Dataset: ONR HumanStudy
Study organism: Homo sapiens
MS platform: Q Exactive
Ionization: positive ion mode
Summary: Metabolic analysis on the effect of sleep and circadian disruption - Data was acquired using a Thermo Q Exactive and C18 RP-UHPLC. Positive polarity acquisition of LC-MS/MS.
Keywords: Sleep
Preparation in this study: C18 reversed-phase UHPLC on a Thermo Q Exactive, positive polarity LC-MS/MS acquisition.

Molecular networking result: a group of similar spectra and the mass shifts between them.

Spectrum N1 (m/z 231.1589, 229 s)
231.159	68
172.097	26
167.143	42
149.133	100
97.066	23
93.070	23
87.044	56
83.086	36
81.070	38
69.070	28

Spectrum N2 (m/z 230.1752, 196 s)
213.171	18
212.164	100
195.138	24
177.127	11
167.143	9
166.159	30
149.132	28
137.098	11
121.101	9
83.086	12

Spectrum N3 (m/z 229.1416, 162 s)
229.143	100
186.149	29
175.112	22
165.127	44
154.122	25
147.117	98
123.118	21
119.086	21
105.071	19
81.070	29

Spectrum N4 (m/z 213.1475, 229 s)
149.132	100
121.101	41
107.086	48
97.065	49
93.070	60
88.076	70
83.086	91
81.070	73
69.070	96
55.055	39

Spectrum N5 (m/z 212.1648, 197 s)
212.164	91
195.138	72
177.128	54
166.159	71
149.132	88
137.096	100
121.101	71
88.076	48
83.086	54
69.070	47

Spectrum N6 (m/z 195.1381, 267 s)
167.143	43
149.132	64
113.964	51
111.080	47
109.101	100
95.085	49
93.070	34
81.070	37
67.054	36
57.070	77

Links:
N4 = N5 +O -HN (0.983)
N1 = N4 +H2O (18.011)
N4 = N6 +H2O (18.009)
N1 = N3 +H2 (2.017)
N1 = N2 +O -HN (0.984)

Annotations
N4: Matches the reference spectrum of Dodecanedioic acid. Formula C12H22O4, ion [M+H-H2O]+, structure O=C(O)CCCCCCCCCCC(=O)O. In shorthand, FA 12:1;O2. Branching and double-bond position are not determined by this spectrum. Belongs to Lipids and lipid-like molecules / Fatty Acyls.
N5: The ion is C12H22NO2+.
N1: Likely formula C12H22O4 ([M+H]+, ion C12H23O4+).
N6: The ion is C12H19O2+.
N3: The ion is C12H21O4+.
N2: Likely formula C12H23NO3 ([M+H]+, ion C12H24NO3+). Class: Fatty Acyls.
